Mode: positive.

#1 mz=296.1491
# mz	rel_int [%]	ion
85.028	100	C4H5O2+
96.081	3
124.076	6	C7H10NO+
125.060	3
125.083	4
126.091	8	C7H12NO+
135.044	40	C8H7O2+
153.054	22	C8H9O3+
164.115	2
209.116	3
210.120	9
212.078	4
237.075	31	C12H13O5+ loss of C3H9N
238.094	3
250.181	3
254.089	2
278.173	4
296.150	26	C15H22NO5+ precursor
Call: Composition C15H22NO5+; not identified further. Elutes at 168 s.

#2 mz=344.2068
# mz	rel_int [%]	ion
81.033	4	C5H5O+
85.028	83	C4H5O2+
86.096	5	C5H12N+
93.070	4	C7H9+
95.085	66	C7H11+
109.101	8	C8H13+
119.085	24	C9H11+
137.096	29	C9H13O+
144.102	8	C7H14NO2+
147.080	15	C10H11O+
155.107	4	C9H15O2+
165.091	24	C10H13O2+
181.049	18	C9H9O4+
182.053	29
239.127	43	C13H19O4+
267.122	5	C14H19O5+ loss of C3H11NO
285.133	15	C14H21O6+ loss of C3H9N
344.206	100	C17H30NO6+ precursor
Call: Level 3: CAR 10:2;O2 | C17H29NO6 | [M+H]+. Elutes at 171 s.

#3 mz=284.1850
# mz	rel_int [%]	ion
81.070	3
85.028	100	C4H5O2+
94.065	3
95.085	15	C7H11+
114.066	4
123.080	8	C8H11O+
144.102	3
225.112	10	C12H17O4+ loss of C3H9N
238.144	3
266.147	3
284.185	34	C15H26NO4+ precursor
Call: [M+H]+ of CAR 8:2, C15H25NO4 (rule-based lipid annotation). Elutes at 173 s.

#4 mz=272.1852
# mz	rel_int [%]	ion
85.028	100	C4H5O2+
110.105	2
111.080	21	C7H11O+
129.091	13	C7H13O2+
213.112	25	C11H17O4+ loss of C3H9N
272.185	23	C14H26NO4+ precursor
Call: Level 3: CAR 7:1 | C14H25NO4 | [M+H]+. Elutes at 178 s.

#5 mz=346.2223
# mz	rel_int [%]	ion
81.070	7	C6H9+
85.028	100	C4H5O2+
93.070	5	C7H9+
95.085	3
97.065	4
97.101	3
111.117	2
121.101	20	C9H13+
139.111	39	C9H15O+
144.102	7	C7H14NO2+
149.096	4
167.106	3
185.117	8	C10H17O3+
203.127	60	C10H19O4+
241.143	6	C13H21O4+
269.138	4
287.148	15	C14H23O6+ loss of C3H9N
346.222	76	C17H32NO6+ precursor
Call: Lipid: CAR 10:1;O2 (C17H31NO6, [M+H]+). Elutes at 181 s.

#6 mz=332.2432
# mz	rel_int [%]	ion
85.028	100	C4H5O2+
88.039	3
93.070	3
99.044	4
107.085	2
135.117	6	C10H15+
144.101	3
153.091	5	C9H13O2+
153.127	8	C10H17O+
255.159	17	C14H23O4+ loss of C3H11NO
279.158	2
297.169	3
332.242	59	C17H34NO5+ precursor
Call: [M+H]+ of CAR 10:0;O, C17H33NO5 (rule-based lipid annotation). Elutes at 182 s.

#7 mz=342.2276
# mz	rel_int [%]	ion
81.070	10	C6H9+
85.028	55	C4H5O2+
93.070	11	C7H9+
95.085	27	C7H11+
105.070	5	C8H9+
107.085	9	C8H11+
119.085	8	C9H11+
121.101	24	C9H13+
123.080	6	C8H11O+
135.117	22	C10H15+
139.111	12	C9H15O+
144.102	7	C7H14NO2+
145.101	22	C11H13+
153.127	7	C10H17O+
163.111	25	C11H15O+
181.122	15	C11H17O2+
301.095	4
342.227	100	C18H32NO5+ precursor
Call: acylcarnitine; CAR 11:2;O; C18H31NO5; [M+H]+. Elutes at 182 s.

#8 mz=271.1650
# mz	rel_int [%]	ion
83.060	10	C4H7N2+
83.086	4
84.044	31	C4H6NO+
97.101	14	C7H13+
101.071	11	C4H9N2O+
125.096	28
129.066	25	C5H9N2O2+
130.050	100	C5H8NO3+
142.122	10	C8H16NO+
147.076	36	C5H11N2O3+
254.138	7	C13H20NO4+ loss of NH3
271.165	20	C13H23N2O4+ precursor
Call: Ion C13H23N2O4+, likely [M+H]+ of C13H22N2O4; structure open. Likely class: Carboxylic acids and derivatives. Elutes at 185 s.

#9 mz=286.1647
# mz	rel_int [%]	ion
85.028	100	C4H5O2+
97.065	9	C6H9O+
97.101	14	C7H13+
98.068	5
101.060	9	C5H9O2+
125.060	53	C7H9O2+
125.096	5
127.075	13	C7H11O2+
129.054	5	C6H9O3+
139.075	6	C8H11O2+
205.121	6	C13H17O2+ loss of CH7NO3
209.117	46	C12H17O3+ loss of C2H7NO2
215.107	6	C14H15O2+ loss of H9NO3
227.127	20	C12H19O4+ loss of C2H5NO
233.117	11	C14H17O3+ loss of 2 H2O + NH3
245.070	7
251.127	42	C14H19O4+ loss of H2O + NH3
269.138	37	C14H21O5+ loss of NH3
Call: Level 3: CAR 7:2;O | C14H23NO5 | [M+H]+. Elutes at 186 s.

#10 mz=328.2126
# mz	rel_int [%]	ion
79.054	15	C6H7+
81.070	14	C6H9+
83.049	3	C5H7O+
85.028	42	C4H5O2+
93.070	3	C7H9+
97.101	22	C7H13+
107.085	30	C8H11+
121.101	6	C9H13+
123.080	3	C8H11O+
125.096	38
131.085	2	C10H11+
144.102	7	C7H14NO2+
145.049	3	C6H9O4+
149.096	7	C10H13O+
167.106	9	C10H15O2+
251.127	6	C14H19O4+ loss of C3H11NO
269.138	4	C14H21O5+ loss of C3H9N
328.212	100	C17H30NO5+ precursor
Call: Lipid: CAR 10:2;O (C17H29NO5, [M+H]+). Elutes at 186 s.

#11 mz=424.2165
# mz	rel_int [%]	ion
93.070	21	C7H9+
95.049	10	C6H7O+
95.085	9	C7H11+
107.085	17	C8H11+
114.066	14
135.117	13	C10H15+
141.018	9	C6H5O4+
149.132	100	C11H17+
167.142	11	C11H19O+
177.127	25	C12H17O+
181.049	20	C9H9O4+
182.053	14
195.138	27	C12H19O2+
198.048	8
208.072	17	C11H12O4+•
209.076	18
213.148	23	C12H21O3+
231.160	12
Call: Ion C18H34NO10+, likely [M+NH4]+ of C18H30O10; structure open. Elutes at 191 s.

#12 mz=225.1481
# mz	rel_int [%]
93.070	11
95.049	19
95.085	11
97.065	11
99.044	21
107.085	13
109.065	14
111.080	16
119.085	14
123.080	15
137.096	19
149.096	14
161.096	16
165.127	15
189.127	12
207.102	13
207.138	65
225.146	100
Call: Not annotated. Elutes at 191 s.

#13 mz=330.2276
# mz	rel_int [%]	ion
81.070	9	C6H9+
85.028	100	C4H5O2+
109.101	7	C8H13+
123.117	10	C9H15+
133.101	3
141.127	8	C9H17O+
144.102	3
151.112	5	C10H15O+
157.049	5	C7H9O4+
169.122	4	C10H17O2+
253.143	10	C14H21O4+ loss of C3H11NO
271.154	3
330.227	45	C17H32NO5+ precursor
Call: [M+H]+ of CAR 10:1;O, C17H31NO5 (rule-based lipid annotation). Elutes at 192 s.

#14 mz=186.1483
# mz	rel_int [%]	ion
79.054	3
81.070	9	C6H9+
93.070	3
95.085	84	C7H11+ loss of C3H9NO2
96.081	2
97.065	3
97.101	40	C7H13+ loss of C3H7NO2
105.070	5	C8H9+ loss of C2H11NO2
109.101	9	C8H13+ loss of C2H7NO2
111.080	2
112.112	8	C7H14N+ loss of C3H6O2
119.085	2
122.096	10	C8H12N+ loss of C2H8O2
123.080	15	C8H11O+ loss of C2H9NO
137.096	3
140.107	100	C8H14NO+ loss of C2H6O
154.122	25	C9H16NO+ loss of CH4O
186.149	71	C10H20NO2+ precursor
Call: Composition C10H20NO2+; not identified further. Elutes at 193 s.

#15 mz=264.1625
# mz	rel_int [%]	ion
76.022	10	C2H6NS+
77.006	100	C2H5OS+
94.032	63	C2H8NOS+
246.151	3
246.186	4
264.163	11	C12H26NO3S+ precursor
Call: C12H26NO3S+ fits the precursor and fragments; [M+H]+ of C12H25NO3S. Structure not assigned. Elutes at 196 s.

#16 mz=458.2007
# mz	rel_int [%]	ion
85.028	2
127.075	3
141.018	7	C6H5O4+
151.075	100	C9H11O2+
175.075	4	C11H11O2+
203.106	2
229.122	6	C15H17O2+
247.132	31	C15H19O3+
265.143	16	C15H21O4+
Call: Ion C21H32NO10+, likely [M+NH4]+ of C21H28O10; structure open. Likely class: Organooxygen compounds. Elutes at 199 s.
Chance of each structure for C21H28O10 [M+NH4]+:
- gamma-CEHC glucuronide, Cc1c(OC2OC(C(=O)O)C(O)C(O)C2O)cc2c(c1C)OC(C)(CCC(=O)O)CC2 0.45
- something else 0.55

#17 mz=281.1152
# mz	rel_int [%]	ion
101.060	4
105.070	7	C8H9+
107.049	7	C7H7O+
107.085	4	C8H11+
111.080	5	C7H11O+
119.085	4	C9H11+
133.065	100	C9H9O+
133.101	5	C10H13+
137.096	18
139.075	4	C8H11O2+
141.054	4
149.060	9	C9H9O2+
195.101	4
245.096	10	C18H13O+ loss of 2 H2O
245.153	4
263.106	19	C18H15O2+ loss of H2O
263.163	8
281.115	19	C18H17O3+ precursor
Call: Composition C18H17O3+; not identified further. Elutes at 201 s.

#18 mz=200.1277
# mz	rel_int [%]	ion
76.039	95	C2H6NO2+
79.054	9	C6H7+
81.070	8	C6H9+
83.049	3	C5H7O+
83.086	35	C6H11+
95.085	8	C7H11+
97.101	100	C7H13+
107.085	10	C8H11+ loss of C2H7NO3
109.101	4
112.112	3
125.096	62
137.096	4
154.095	2
154.122	14	C9H16NO+ loss of CH2O2
158.105	2
182.118	3
182.153	6
200.128	60	C10H18NO3+ precursor
Call: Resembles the [M+H]+ spectrum of *N=CC(=O)O with * = one 8:1 acyl chain (m/z 198.1125); the precursor differs by +H2. Likely C10H17NO3, observed as [M+H]+. The scaffold is a hypothesis. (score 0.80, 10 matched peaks). Elutes at 201 s.

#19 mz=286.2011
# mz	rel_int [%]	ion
85.028	100	C4H5O2+
97.101	6	C7H13+
125.096	4
144.102	2
212.045	2
226.061	3
227.127	11	C12H19O4+ loss of C3H9N
229.071	4
255.050	2
269.066	20
286.201	40	C15H28NO4+ precursor
Call: Level 3: CAR 8:1 | C15H27NO4 | [M+H]+. Elutes at 202 s.

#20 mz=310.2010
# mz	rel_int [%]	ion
79.054	2
85.028	100	C4H5O2+
93.070	4
111.044	3
121.101	11	C9H13+
125.059	2
144.102	3
149.096	19	C10H13O+
167.106	60	C10H15O2+
251.127	34	C14H19O4+ loss of C3H9N
310.201	63	C17H28NO4+ precursor
Call: Level 3: CAR 10:3 | C17H27NO4 | [M+H]+. The chain is known only by its carbons and double bonds. Elutes at 207 s.

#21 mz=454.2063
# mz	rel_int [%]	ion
86.096	59	C5H12N+
114.066	3
168.138	4	C10H18NO+
193.085	4
260.164	3
278.175	100	C16H24NO3+
Call: Ion C22H32NO9+, likely [M+H]+ of C22H31NO9; structure open. Likely class: Organooxygen compounds. Elutes at 208 s.
Chance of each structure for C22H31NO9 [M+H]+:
- O=C(O)C1OC(Oc2cc(CCCCC(=O)N3CCCCC3)ccc2O)C(O)C(O)C1O (in silico) 0.12
- O=C(O)C1OC(Oc2ccc(CCCCC(=O)N3CCCCC3)cc2O)C(O)C(O)C1O (in silico) 0.10
- something else 0.78

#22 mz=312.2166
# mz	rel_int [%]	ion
81.070	10	C6H9+
85.028	100	C4H5O2+
93.070	5	C7H9+
123.117	51	C9H15+
144.102	3
151.112	8	C10H15O+
156.011	3
156.077	3
157.015	2
157.080	3
169.122	3
253.143	17	C14H21O4+ loss of C3H9N
312.216	66	C17H30NO4+ precursor
Call: Fragments are those of a acylcarnitine. Mass fits CAR 10:2, C17H29NO4, as [M+H]+. Elutes at 209 s.

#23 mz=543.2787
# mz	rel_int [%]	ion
81.070	6	C6H9+
95.085	6	C7H11+
123.081	5	C8H11O+
141.018	27	C6H5O4+
145.101	5	C11H13+
149.132	6	C11H17+
161.096	10	C11H13O+
171.117	5	C13H15+
175.111	6	C12H15O+
189.127	5	C13H17O+
253.195	32	C19H25+
269.190	6	C19H25O+
271.205	58	C19H27O+
283.205	11	C20H27O+
295.204	12	C21H27O+
313.216	31	C21H29O2+
331.226	100	C21H31O3+
349.237	10	C21H33O4+
Call: Ion C27H43O11+, likely [M+H]+ of C27H42O11; structure open. Likely class: Steroids and steroid derivatives. Elutes at 210 s.
Chance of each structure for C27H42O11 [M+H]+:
- CC12CCC(OC3OC(C(=O)O)C(O)C(O)C3O)CC1CCC1C2C(=O)CC2(C)C1CCC2(O)C(O)CO 0.16
- Cortolone-3-glucuronide, CC12CC(OC3OC(C(=O)O)C(O)C(O)C3O)CCC1CCC1C2C(=O)CC2(C)C1CCC2(O)C(O)CO 0.07
- CC12CCC(O)CC1CCC1C2C(O)CC2(C)C1CCC2(O)C(=O)COC1OC(C(=O)O)C(O)C(O)C1O 0.04
- something else 0.73

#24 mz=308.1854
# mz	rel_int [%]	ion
85.028	100	C4H5O2+
123.044	6	C7H7O2+
144.102	2
147.080	24	C10H11O+
165.091	19	C10H13O2+
249.112	21	C14H17O4+ loss of C3H9N
308.185	27	C17H26NO4+ precursor
Call: Composition C17H26NO4+; not identified further. Elutes at 210 s.

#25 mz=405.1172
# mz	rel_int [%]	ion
81.070	14	C6H9+
95.049	12	C6H7O+
95.086	18	C7H11+
99.044	16	C5H7O2+
105.033	21	C7H5O+
107.086	13	C8H11+
111.080	13	C7H11O+
125.096	11
135.081	13
145.101	13	C11H13+
149.059	11	C9H9O2+
149.096	13	C10H13O+
151.039	41	C8H7O3+
151.074	12	C9H11O2+
153.090	11	C9H13O2+
165.090	14	C10H13O2+
175.111	12	C12H15O+
229.086	100	C14H13O3+
Call: Ion C20H21O9+, likely [M+H]+ of C20H20O9; structure open. Elutes at 211 s.
Chance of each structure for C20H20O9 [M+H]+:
- Resveratrol-3-O-glucuronide, O=C(O)C1OC(Oc2cc(O)cc(C=Cc3ccc(O)cc3)c2)C(O)C(O)C1O 0.14
- Resveratrol 4'-O-glucuronide, O=C(O)C1OC(Oc2ccc(C=Cc3cc(O)cc(O)c3)cc2)C(O)C(O)C1O 0.06
- something else 0.80

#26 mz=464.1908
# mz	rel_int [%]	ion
84.081	3
86.096	3
112.076	4	C6H10NO+
137.060	16	C8H9O2+
143.049	3
171.044	3
175.075	4
203.070	100	C12H11O3+
288.159	91	C17H22NO3+
464.189	6	C23H30NO9+ precursor
Call: Ion C23H30NO9+, likely [M+H]+ of C23H29NO9; structure open. Likely class: Organooxygen compounds. Elutes at 213 s.
Chance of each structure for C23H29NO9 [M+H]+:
- COc1cc(C=CC=CC(=O)N2CCCCC2)ccc1OC1OC(C(=O)O)C(O)C(O)C1O (in silico) 0.21
- COc1ccc(C=CC=CC(=O)N2CCCCC2)cc1OC1OC(C(=O)O)C(O)C(O)C1O (in silico) 0.03
- something else 0.76

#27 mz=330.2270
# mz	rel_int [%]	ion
81.070	10	C6H9+
85.028	100	C4H5O2+
103.039	4	C4H7O3+
109.101	5	C8H13+
123.117	12	C9H15+
141.127	6	C9H17O+
144.102	6	C7H14NO2+
145.049	13	C6H9O4+
151.111	2
271.153	2
330.227	71	C17H32NO5+ precursor
Call: Lipid: CAR 10:1;O (C17H31NO5, [M+H]+). Elutes at 213 s.

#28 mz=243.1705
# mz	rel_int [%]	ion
81.070	10	C6H9+
91.054	6	C7H7+
93.070	4	C7H9+
95.085	9	C7H11+
107.085	3
109.101	24	C8H13+
111.080	3
111.117	4	C8H15+
119.085	9	C9H11+
123.080	6	C8H11O+
133.101	3
136.112	4	C9H14N+
137.096	18	C9H13O+
154.122	100	C9H16NO+ loss of C3H7NO2
163.075	4
180.101	3
200.164	71	C11H22NO2+ loss of HNCO
243.173	4
Call: Ion C12H23N2O3+, likely [M+H]+ of C12H22N2O3; structure open. Elutes at 215 s.

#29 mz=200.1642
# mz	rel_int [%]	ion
81.070	2
91.054	7	C7H7+
93.070	6	C7H9+
95.085	11	C7H11+
109.101	37	C8H13+ loss of C3H9NO2
111.080	3
111.117	5	C8H15+ loss of C3H7NO2
119.085	11	C9H11+ loss of C2H11NO2
136.112	7	C9H14N+ loss of C2H8O2
137.096	13	C9H13O+ loss of C2H9NO
154.122	100	C9H16NO+ loss of C2H6O
200.164	52	C11H22NO2+ precursor
Call: Best ion formula, uncertain: C11H22NO2+. May be an in-source fragment of scan 28. Elutes at 215 s.

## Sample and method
Species named by the depositors: Homo sapiens
MS platform: Q Exactive
Setting: house
Extract: ethanol
Material: surface swab
Dataset: Homechem LCMS data
Keywords: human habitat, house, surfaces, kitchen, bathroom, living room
